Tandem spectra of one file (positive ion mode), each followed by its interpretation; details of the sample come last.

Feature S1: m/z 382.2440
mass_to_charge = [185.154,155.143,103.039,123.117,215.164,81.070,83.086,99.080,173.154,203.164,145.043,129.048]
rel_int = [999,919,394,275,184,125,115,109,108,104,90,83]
ann = ["C11H21O2+","C10H19O+","C4H7O3+","C9H15+","C12H23O3+","C6H9+","C6H11+","C6H11O+","C10H21O2+","C11H23O3+","",""]
Assignment: C17H36NO8+; most likely C17H32O8 as [M+NH4]+. No structure assigned. (p = 0.96). Elutes at 5.2 min.

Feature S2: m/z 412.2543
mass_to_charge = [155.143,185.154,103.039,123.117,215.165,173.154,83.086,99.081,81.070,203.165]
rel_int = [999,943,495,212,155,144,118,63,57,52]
ann = ["C10H19O+","C11H21O2+","C4H7O3+","C9H15+","C12H23O3+","C10H21O2+","C6H11+","C6H11O+","C6H9+","C11H23O3+"]
Assignment: C18H38NO9+; most likely C18H34O9 as [M+NH4]+. No structure assigned. (p = 0.96). Elutes at 5.3 min.

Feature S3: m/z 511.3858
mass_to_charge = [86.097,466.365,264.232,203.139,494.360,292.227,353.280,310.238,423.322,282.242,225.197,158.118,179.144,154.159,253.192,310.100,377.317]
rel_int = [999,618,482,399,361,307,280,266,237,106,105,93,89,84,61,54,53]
ann = ["C5H12N+","C26H48N3O4+ loss of CH3NO","C17H30NO+","C9H19N2O3+","C27H48N3O5+ loss of NH3","C18H30NO2+","C20H37N2O3+","C18H32NO3+","C24H43N2O4+ loss of C3H8N2O","C17H32NO2+","C13H25N2O+","C8H16NO2+","C12H19O+","C10H20N+","C14H25N2O2+","","C23H41N2O2+"]
Assignment: C27H51N4O5+; most likely C27H47N3O5 as [M+NH4]+. No structure assigned. (p = 0.96). Elutes at 5.3 min.

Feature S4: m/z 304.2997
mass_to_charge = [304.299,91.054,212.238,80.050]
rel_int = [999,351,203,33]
ann = ["C21H38N+ (precursor)","C7H7+","C14H30N+ loss of C7H8","C5H6N+"]
Assignment: [M]+ of C21H38N: Benzododecinium, CCCCCCCCCCCC[N+](C)(C)Cc1ccccc1, or an isomer much like it. Class: Benzene and substituted derivatives. (p = 0.97). Elutes at 5.3 min.
Ranked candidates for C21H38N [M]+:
0.97 Benzododecinium, CCCCCCCCCCCC[N+](C)(C)Cc1ccccc1
0.03 other

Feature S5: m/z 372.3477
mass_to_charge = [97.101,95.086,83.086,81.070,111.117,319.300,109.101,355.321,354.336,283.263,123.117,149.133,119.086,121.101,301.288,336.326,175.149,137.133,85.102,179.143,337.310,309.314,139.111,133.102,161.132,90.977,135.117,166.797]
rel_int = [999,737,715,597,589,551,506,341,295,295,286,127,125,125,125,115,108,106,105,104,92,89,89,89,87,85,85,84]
ann = ["C7H13+","C7H11+","C6H11+","C6H9+","C8H15+","C22H39O+ loss of 2 H2O + NH3","C8H13+","C22H43O3+ loss of NH3","C22H44NO2+ loss of H2O","C18H35O2+ loss of C4H11NO","C9H15+","C11H17+","C9H11+","C9H13+","C22H37+ loss of H9NO3","C22H42NO+ loss of 2 H2O","C13H19+","C10H17+","C6H13+","C12H19O+","C22H41O2+ loss of H2O + NH3","C21H41O+ loss of CH5NO2","C9H15O+","C10H13+","C12H17+","","C10H15+",""]
Assignment: Ion formula C22H46NO3+; adduct and structure open. (p = 1.00). Elutes at 5.3 min.

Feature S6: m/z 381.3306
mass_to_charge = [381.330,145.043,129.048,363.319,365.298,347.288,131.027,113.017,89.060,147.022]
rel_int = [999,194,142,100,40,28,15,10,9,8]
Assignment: No annotation. Elutes at 5.4 min.

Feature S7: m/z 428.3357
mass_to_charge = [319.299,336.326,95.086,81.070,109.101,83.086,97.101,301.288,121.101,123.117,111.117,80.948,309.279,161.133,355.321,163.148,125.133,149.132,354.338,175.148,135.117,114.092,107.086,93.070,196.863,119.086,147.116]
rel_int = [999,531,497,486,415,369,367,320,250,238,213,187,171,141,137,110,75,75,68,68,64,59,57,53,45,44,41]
ann = ["C22H39O+","C22H42NO+ loss of C2H4O4","C7H11+","C6H9+","C8H13+","C6H11+","C7H13+","C22H37+","C9H13+","C9H15+","C8H15+","","C20H37O2+","C12H17+","C22H43O3+ loss of C2H3NO2","C12H19+","C9H17+","C11H17+","C22H44NO2+ loss of C2H2O3","C13H19+","C10H15+","C6H12NO+","C8H11+","C7H9+","","C9H11+","C11H15+"]
Assignment: Ion formula C24H46NO5+; adduct and structure open. (p = 0.96). Elutes at 5.5 min.

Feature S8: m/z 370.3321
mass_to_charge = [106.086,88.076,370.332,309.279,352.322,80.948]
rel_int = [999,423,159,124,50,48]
ann = ["C4H12NO2+","C4H10NO+","C22H44NO3+ (precursor)","C20H37O2+ loss of C2H7NO","C22H42NO2+ loss of H2O",""]
Assignment: Lipid FA 18:1 amide of diethanolamine (C22H43NO3, [M+H]+); chains and positions are not fixed. (p = 0.92). Elutes at 5.5 min.

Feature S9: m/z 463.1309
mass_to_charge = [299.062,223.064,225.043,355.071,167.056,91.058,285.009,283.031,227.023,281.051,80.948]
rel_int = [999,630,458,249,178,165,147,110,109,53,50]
ann = ["C16H9F2N2O2+","","","","","C4H11S+","","","","",""]
Assignment: Ion formula C23H22F3N2O3S+; adduct and structure open. (p = 0.92). Elutes at 5.5 min.

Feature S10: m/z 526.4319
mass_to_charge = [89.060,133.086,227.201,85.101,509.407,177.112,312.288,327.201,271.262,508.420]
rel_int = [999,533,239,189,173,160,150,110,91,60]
ann = ["","","C14H27O2+","C6H13+","C27H57O8+ loss of NH3","","","C14H31O8+","C17H35O2+","C27H58NO7+ loss of H2O"]
Assignment: C27H60NO8+; most likely C27H56O8 as [M+NH4]+. No structure assigned. (p = 0.94). Elutes at 5.6 min.
Ranked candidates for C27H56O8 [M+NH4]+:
0.45 CCCCCCCCCCCCCOCCOCCOCCOCCOCCOCCOCCO
0.06 CC(C)CCCCCCCCCCOCCOCCOCCOCCOCCOCCOCCO
0.49 other

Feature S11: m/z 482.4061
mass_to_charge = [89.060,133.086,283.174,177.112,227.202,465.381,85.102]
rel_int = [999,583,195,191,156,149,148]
ann = ["","","C12H27O7+","","C14H27O2+","C25H53O7+ loss of NH3","C6H13+"]
Assignment: C25H56NO7+; most likely C25H52O7 as [M+NH4]+. No structure assigned. Class: Organooxygen compounds. (p = 0.90). Elutes at 5.6 min.
Ranked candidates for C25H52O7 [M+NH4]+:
0.28 CCCCCCCCCCCCCOCCOCCOCCOCCOCCOCCO
0.06 CCCCCCCCCCCC(C)OCCOCCOCCOCCOCCOCCO (in silico)
0.66 other

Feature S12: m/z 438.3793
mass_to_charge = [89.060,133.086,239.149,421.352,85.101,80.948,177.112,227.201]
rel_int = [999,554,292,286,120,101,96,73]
ann = ["","","C10H23O6+","C23H49O6+ loss of NH3","C6H13+","","","C14H27O2+"]
Assignment: C23H52NO6+; most likely C23H48O6 as [M+NH4]+. No structure assigned. Class: Organooxygen compounds. (p = 0.97). Elutes at 5.6 min.
Ranked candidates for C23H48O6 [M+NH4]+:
0.30 2-[2-[2-[2-(2-tridecoxyethoxy)ethoxy]ethoxy]ethoxy]ethanol, CCCCCCCCCCCCCOCCOCCOCCOCCOCCO
0.70 other

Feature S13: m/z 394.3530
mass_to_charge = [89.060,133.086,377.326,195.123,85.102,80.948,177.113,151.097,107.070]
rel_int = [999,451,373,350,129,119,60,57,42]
ann = ["","","C21H45O5+ loss of NH3","C8H19O5+","C6H13+","","","C6H15O4+","C4H11O3+"]
Assignment: C21H48NO5+; most likely C21H44O5 as [M+NH4]+. No structure assigned. (p = 0.94). Elutes at 5.6 min.
Ranked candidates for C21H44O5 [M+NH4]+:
0.13 2-[2-[2-(2-tridecoxyethoxy)ethoxy]ethoxy]ethanol, CCCCCCCCCCCCCOCCOCCOCCOCCO
0.06 2-[2-[2-(2-tridecan-7-yloxyethoxy)ethoxy]ethoxy]ethanol, CCCCCCC(CCCCCC)OCCOCCOCCOCCO
0.04 CCCCCCCCCCCC(C)OCCOCCOCCOCCO (in silico)
0.77 other

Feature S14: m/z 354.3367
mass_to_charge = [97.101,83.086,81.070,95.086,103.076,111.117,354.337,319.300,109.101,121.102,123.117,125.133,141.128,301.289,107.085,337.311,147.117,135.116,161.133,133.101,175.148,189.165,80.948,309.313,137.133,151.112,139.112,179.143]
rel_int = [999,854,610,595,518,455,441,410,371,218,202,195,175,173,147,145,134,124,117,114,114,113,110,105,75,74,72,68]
ann = ["C7H13+","C6H11+","C6H9+","C7H11+","C5H11O2+","C8H15+","C22H44NO2+ (precursor)","C22H39O+ loss of H2O + NH3","C8H13+","C9H13+","C9H15+","C9H17+","C9H17O+","C22H37+ loss of 2 H2O + NH3","C8H11+","C22H41O2+ loss of NH3","C11H15+","C10H15+","C12H17+","C10H13+","C13H19+","C14H21+","","","C10H17+","C10H15O+","C9H15O+","C12H19O+"]
Assignment: Ion formula C22H44NO2+; adduct and structure open. (p = 0.96). Elutes at 5.7 min.

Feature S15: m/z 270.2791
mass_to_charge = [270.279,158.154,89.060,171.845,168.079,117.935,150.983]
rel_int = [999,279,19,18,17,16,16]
ann = ["C17H36NO+ (precursor)","C9H20NO+","","","","",""]
Assignment: Ion formula C17H36NO+; adduct and structure open. (p = 0.94). Elutes at 5.7 min.

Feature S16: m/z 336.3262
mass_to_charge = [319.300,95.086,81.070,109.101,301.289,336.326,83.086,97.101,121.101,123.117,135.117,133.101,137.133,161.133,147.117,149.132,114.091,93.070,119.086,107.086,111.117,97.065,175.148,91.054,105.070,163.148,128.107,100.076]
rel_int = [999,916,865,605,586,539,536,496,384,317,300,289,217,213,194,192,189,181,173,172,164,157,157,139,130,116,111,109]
ann = ["C22H39O+ loss of NH3","C7H11+","C6H9+","C8H13+","C22H37+ loss of H2O + NH3","C22H42NO+ (precursor)","C6H11+","C7H13+","C9H13+","C9H15+","C10H15+","C10H13+","C10H17+","C12H17+","C11H15+","C11H17+","C6H12NO+","C7H9+","C9H11+","C8H11+","C8H15+","C6H9O+","C13H19+","C7H7+","C8H9+","C12H19+","C7H14NO+","C5H10NO+"]
Assignment: Ion formula C22H42NO+; adduct and structure open. (p = 0.99). Elutes at 5.7 min.

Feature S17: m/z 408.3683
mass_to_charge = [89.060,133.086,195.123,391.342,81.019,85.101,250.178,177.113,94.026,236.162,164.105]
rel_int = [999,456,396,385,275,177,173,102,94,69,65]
ann = ["","","C8H19O5+","C22H47O5+ loss of NH3","CH5O4+","C6H13+","","","","",""]
Assignment: C22H50NO5+; most likely C22H46O5 as [M+NH4]+. No structure assigned. (p = 0.93). Elutes at 5.7 min.
Ranked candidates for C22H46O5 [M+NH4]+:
0.41 2-[2-[2-(2-tetradecoxyethoxy)ethoxy]ethoxy]ethanol, CCCCCCCCCCCCCCOCCOCCOCCOCCO
0.59 other

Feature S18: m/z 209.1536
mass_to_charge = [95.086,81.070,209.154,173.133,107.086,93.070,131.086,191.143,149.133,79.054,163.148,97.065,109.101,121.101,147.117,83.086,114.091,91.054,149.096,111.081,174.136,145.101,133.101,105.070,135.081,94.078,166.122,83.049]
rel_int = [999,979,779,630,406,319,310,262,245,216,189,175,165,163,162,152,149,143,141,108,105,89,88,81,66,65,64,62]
ann = ["C7H11+","C6H9+","C13H21O2+ (precursor)","C13H17+ loss of 2 H2O","C8H11+","C7H9+","C10H11+ loss of C3H10O2","C13H19O+ loss of H2O","C11H17+ loss of C2H4O2","C6H7+","C12H19+ loss of CH2O2","C6H9O+","C8H13+","C9H13+ loss of C4H8O2","C11H15+ loss of C2H6O2","C6H11+","","C7H7+","C10H13O+ loss of C3H8O","C7H11O+ loss of C6H10O","","C11H13+ loss of C2H8O2","C10H13+ loss of C3H8O2","C8H9+","C9H11O+ loss of C4H10O","","","C5H7O+"]
Assignment: Ion formula C13H21O2+; adduct and structure open. (p = 1.00). Elutes at 5.7 min.

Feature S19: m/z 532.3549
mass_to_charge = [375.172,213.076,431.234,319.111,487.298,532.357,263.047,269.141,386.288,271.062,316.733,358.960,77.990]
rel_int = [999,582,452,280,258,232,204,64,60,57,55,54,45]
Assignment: Unknown. Elutes at 5.8 min.

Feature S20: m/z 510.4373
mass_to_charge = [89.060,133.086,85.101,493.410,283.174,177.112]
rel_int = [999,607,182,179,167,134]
ann = ["","","C6H13+","C27H57O7+ loss of NH3","C12H27O7+",""]
Assignment: C27H60NO7+; most likely C27H56O7 as [M+NH4]+. No structure assigned. (p = 0.97). Elutes at 5.8 min.
Ranked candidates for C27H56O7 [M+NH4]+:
0.50 CCCCCCCCCCCCCCCOCCOCCOCCOCCOCCOCCO
0.50 other

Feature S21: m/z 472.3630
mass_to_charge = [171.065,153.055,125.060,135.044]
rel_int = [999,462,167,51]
ann = ["C8H11O4+","C8H9O3+","C7H9O2+","C8H7O2+"]
Assignment: C26H50NO6+; most likely C26H46O6 as [M+NH4]+. No structure assigned. (p = 0.93). Elutes at 5.9 min.

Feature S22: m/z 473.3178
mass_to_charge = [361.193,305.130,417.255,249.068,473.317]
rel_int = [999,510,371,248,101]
ann = ["C21H30O3P+","C17H22O3P+","C25H38O3P+ loss of C4H8","C13H14O3P+","C29H46O3P+ (precursor)"]
Assignment: C29H46O3P+; most likely C29H45O3P as [M+H]+. No structure assigned. Class: Benzene and substituted derivatives. (p = 0.92). Elutes at 6.0 min.
Ranked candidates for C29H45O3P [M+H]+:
0.25 CC(C)(C)c1ccc(OP(C)(=O)Oc2ccc(C(C)(C)C)cc2C(C)(C)C)c(C(C)(C)C)c1
0.14 bis(2,4-ditert-butylphenyl) methyl phosphite, COP(Oc1ccc(C(C)(C)C)cc1C(C)(C)C)Oc1ccc(C(C)(C)C)cc1C(C)(C)C
0.11 Cc1cc(C(C)(C)C)c(OP(O)Oc2ccc(C(C)(C)C)cc2C(C)(C)C)c(C(C)(C)C)c1
0.50 other

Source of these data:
Source: Pseudomonas chlororaphis
MS platform: Q Exactive
Preparation in this study: Agar sections of colonies extracted; UHPLC C18 (Kinetex 50x2 mm) with water/acetonitrile formic acid gradient; Q Exactive positive mode DDA MS/MS.
Strain: PCL1606
Treatment: monoculture
Time: 24 h
Medium: King's B agar
Dataset: PCL1606-amyloliquefaciens defin
Tags: bacterial interactions
